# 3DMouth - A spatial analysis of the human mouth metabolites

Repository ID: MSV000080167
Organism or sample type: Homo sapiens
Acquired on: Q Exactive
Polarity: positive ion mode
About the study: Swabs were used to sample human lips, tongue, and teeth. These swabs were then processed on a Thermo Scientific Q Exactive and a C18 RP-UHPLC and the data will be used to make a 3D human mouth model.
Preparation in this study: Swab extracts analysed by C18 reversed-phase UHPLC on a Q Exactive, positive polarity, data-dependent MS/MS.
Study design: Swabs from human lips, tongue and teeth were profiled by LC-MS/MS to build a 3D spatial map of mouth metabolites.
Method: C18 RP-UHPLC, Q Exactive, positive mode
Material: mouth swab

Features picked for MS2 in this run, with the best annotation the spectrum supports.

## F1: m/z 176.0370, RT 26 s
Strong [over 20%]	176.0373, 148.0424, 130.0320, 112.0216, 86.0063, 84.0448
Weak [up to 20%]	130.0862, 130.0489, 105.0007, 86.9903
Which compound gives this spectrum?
The ion is C6H10NO3S+. Class: Carboxylic acids and derivatives. Confidence 0.99.
Peaks:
  84.0448: C4H6NO+
  86.0063: C3H4NS+
  86.9903: C3H3OS+
  105.0007: C3H5O2S+
  112.0216: C5H6NS+
  130.0320: C5H8NOS+
  148.0424: C5H10NO2S+
  176.0373: C6H10NO3S+ precursor

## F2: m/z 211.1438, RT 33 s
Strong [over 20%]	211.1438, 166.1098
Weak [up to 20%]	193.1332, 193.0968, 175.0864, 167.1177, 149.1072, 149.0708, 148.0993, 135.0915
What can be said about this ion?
Likely formula C11H18N2O2 ([M+H]+, ion C11H19N2O2+). Confidence 0.97.
Structure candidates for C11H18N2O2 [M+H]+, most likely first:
  0.18 2-[3-(2-hydroxyethylamino)-2-methylanilino]ethanol, Cc1c(NCCO)cccc1NCCO
  0.12 2-[4-amino-N-(2-hydroxyethyl)-3-methylanilino]ethanol, Cc1cc(N(CCO)CCO)ccc1N
  0.70 none of these
Peaks:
  135.0915: C8H11N2+
  148.0993: C9H12N2+•
  149.0708: C8H9N2O+
  149.1072: C9H13N2+
  166.1098: C9H14N2O+•
  167.1177: C9H15N2O+
  193.1332: C11H17N2O+
  211.1438: C11H19N2O2+ precursor

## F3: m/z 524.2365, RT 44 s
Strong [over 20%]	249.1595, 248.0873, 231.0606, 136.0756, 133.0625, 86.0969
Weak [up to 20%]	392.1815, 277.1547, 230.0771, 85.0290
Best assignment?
Likely formula C23H33N5O9 ([M+H]+, ion C23H34N5O9+). Class: Polypeptides. Confidence 0.97.
Peaks:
  85.0290: C4H5O2+
  86.0969: C5H12N+
  136.0756: C8H10NO+
  230.0771: C8H12N3O5+
  231.0606: C8H11N2O6+
  248.0873: C8H14N3O6+
  249.1595: C14H21N2O2+
  277.1547: C15H21N2O3+
  392.1815: C19H26N3O6+

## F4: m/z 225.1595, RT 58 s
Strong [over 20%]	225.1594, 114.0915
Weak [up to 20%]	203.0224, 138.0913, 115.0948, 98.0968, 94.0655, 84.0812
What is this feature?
Likely formula C12H20N2O2 ([M+H]+, ion C12H21N2O2+). Confidence 0.97.
Peaks:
  84.0812: C5H10N+
  114.0915: C6H12NO+
  225.1594: C12H21N2O2+ precursor

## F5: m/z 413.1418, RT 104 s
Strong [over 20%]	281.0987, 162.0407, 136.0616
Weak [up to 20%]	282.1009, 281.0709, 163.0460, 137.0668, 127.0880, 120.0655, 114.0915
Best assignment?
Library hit: N6-Threonylcarbamoyladenosine; C15H20N6O8; [M+H]+; OC(C)C(NC(=O)Nc1ncnc2c1ncn2C1OC(CO)C(O)C1O)C(=O)O. Belongs to Nucleosides, nucleotides, and analogues / Purine nucleosides.
Peaks:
  120.0655: C4H10NO3+ from *NC(C(=O)O)C(C)O

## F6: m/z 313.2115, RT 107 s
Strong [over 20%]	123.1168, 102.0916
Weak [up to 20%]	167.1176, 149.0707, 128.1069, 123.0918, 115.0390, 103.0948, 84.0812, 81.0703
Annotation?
Best ion formula, uncertain: C16H29N2O4+. Confidence 0.82.
Structure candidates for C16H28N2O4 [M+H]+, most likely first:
  0.16 CN(C)CC(O)COc1cccc(OCC(O)CN(C)C)c1
  0.84 none of these
Peaks:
  81.0703: C6H9+
  102.0916: C5H12NO+
  115.0390: C5H7O3+
  123.0918: C7H11N2+
  123.1168: C9H15+

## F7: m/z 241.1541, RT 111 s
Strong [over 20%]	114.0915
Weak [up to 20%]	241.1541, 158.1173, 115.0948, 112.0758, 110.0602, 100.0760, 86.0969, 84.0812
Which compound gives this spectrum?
Likely formula C12H20N2O3 ([M+H]+, ion C12H21N2O3+). Confidence 0.86.
Peaks:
  84.0812: C5H10N+
  86.0969: C5H12N+
  110.0602: C6H8NO+
  112.0758: C6H10NO+
  114.0915: C6H12NO+
  241.1541: C12H21N2O3+ precursor

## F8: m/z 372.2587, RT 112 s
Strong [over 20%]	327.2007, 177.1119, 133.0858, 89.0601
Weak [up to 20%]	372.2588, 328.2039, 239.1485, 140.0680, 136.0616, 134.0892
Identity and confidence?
Likely formula C16H34O8 ([M+NH4]+, ion C16H38NO8+). Class: Organooxygen compounds. Confidence 0.94.
Structure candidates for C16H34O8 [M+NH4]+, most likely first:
  0.20 CCOCCOCCOCCOCCOCCOCCOCCO
  0.80 none of these
Peaks:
  89.0601: C4H9O2+
  133.0858: C6H13O3+
  177.1119: C8H17O4+
  239.1485: C10H23O6+
  327.2007: C14H31O8+
  372.2588: C16H38NO8+ precursor
